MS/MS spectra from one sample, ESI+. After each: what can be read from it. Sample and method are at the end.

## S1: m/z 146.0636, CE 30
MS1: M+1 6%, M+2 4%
146.0632  100.0 C6H12NOS+ (precursor),
61.0110  61.9 C2H5S+ (loss of C4H7NO),
82.0653  53.3 C5H8N+ (loss of CH4OS),
101.0419  52.1 C5H9S+ (loss of CH3NO),
55.0546  51.1 C4H7+ (loss of C2H5NOS),
87.0263  39.9 C4H7S+ (loss of C2H5NO),
98.0603  34.8 C5H8NO+ (loss of CH4S),
65.0058  10.9 CH5OS+ (loss of C5H7N),
75.0262  9.3 C3H7S+ (loss of C3H5NO),
129.0369  9.3 C6H9OS+ (loss of NH3),
81.0334  8.3 C5H5O+ (loss of CH7NS),
118.0649  7.4,
70.0651  6.4 C4H8N+ (loss of C2H4OS),
58.9952  5.5 C2H3S+ (loss of C4H9NO),
143.0089  5.0
-> Composition C6H12NOS+; not identified further. Likely class: Sulfoxides. (p = 1.00). Retention time: 8.2 min.

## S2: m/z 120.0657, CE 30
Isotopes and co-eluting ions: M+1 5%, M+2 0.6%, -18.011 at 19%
74.0602  100.0 C3H8NO+ (loss of CH2O2),
56.0499  50.8 C3H6N+ (loss of CH2O2 + H2O),
102.0551  24.4 C4H8NO2+ (loss of H2O),
120.0657  7.1 C4H10NO3+ (precursor),
84.0446  4.5 C4H6NO+ (loss of 2 H2O),
57.0339  4.0
-> Composition C4H10NO3+; not identified further. (p = 1.00). Retention time: 8.1 min.

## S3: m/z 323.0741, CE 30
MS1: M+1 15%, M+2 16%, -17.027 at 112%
323.0736  100.0 C10H20KO9+ (precursor),
191.0477  33.0 C9H12KO2+,
259.0956  6.6,
161.0714  3.4,
257.0787  3.4,
225.0857  3.2,
137.0240  2.9 C7H5O3+,
98.0566  2.8,
84.9713  2.7
-> Ion C10H20KO9+, likely [M+K]+ of C10H20O9; structure open. This ion alone may not settle the call. (p = 0.92). Retention time: 8.2 min.

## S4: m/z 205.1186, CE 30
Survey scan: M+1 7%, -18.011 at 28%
82.0652  100.0 C5H8N+,
124.0759  67.9 C7H10NO+ (loss of CH7NO3),
141.1024  67.1 C7H13N2O+ (loss of CH2O2 + H2O),
187.1079  62.2 C8H15N2O3+ (loss of H2O),
74.0238  12.7 C2H4NO2+,
116.0708  10.7 C5H10NO2+ (loss of C3H7NO2),
114.0915  10.0 C6H12NO+ (loss of C2H5NO3),
128.0707  6.5 C6H10NO2+ (loss of C2H7NO2),
205.1193  6.1 C8H17N2O4+ (precursor),
142.0864  5.0 C7H12NO2+ (loss of CH5NO2),
170.0813  4.4 C8H12NO3+ (loss of H2O + NH3),
145.0972  3.8
-> Ion C8H17N2O4+, likely [M+H]+ of C8H16N2O4; structure open. (p = 0.99). Retention time: 8.1 min.
Chance of each structure for C8H16N2O4 [M+H]+: 0.16 CC(=O)NCCC(O)CC(N)C(=O)O (in silico); 0.10 N6-Acetyl-5S-hydroxy-lysine, CC(=O)NCC(O)CCC(N)C(=O)O; 0.74 none of these

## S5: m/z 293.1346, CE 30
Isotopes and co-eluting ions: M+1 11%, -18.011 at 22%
95.0492  100.0 C6H7O+,
257.1135  57.0 C11H17N2O5+ (loss of 2 H2O),
222.0763  44.7 C11H12NO4+ (loss of H9NO3),
239.1028  34.1 C11H15N2O4+ (loss of 3 H2O),
130.0500  32.3 C5H8NO3+,
275.1239  29.0 C11H19N2O6+ (loss of H2O),
193.0974  27.0 C10H13N2O2+,
111.0442  26.8 C6H7O2+,
178.0864  15.6 C10H12NO2+,
240.0869  13.6 C11H14NO5+ (loss of 2 H2O + NH3),
176.0708  10.3 C10H10NO2+,
101.0712  8.5 C4H9N2O+,
157.0610  7.8 C6H9N2O3+,
195.1129  6.4 C10H15N2O2+ (loss of CH6O5),
84.0444  5.8 C4H6NO+,
194.0817  5.6 C10H12NO3+ (loss of CH9NO4),
293.1365  4.4 C11H21N2O7+ (precursor),
150.0919  4.4 C9H12NO+,
145.0611  4.3 C5H9N2O3+,
110.0600  4.3 C6H8NO+,
147.0768  3.8,
148.0757  3.8,
211.1071  3.7,
212.0926  3.1,
128.0707  3.0
-> Ion C11H21N2O7+, likely [M+H]+ of C11H20N2O7; structure open. (p = 0.98). Retention time: 8.1 min.

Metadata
Organism: Arabidopsis thaliana
MS platform: Thermo Q Exactive HF hybrid Orbitrap
This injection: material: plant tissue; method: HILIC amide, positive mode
Project: Arabidopsis Nit1 knockout metabolomics
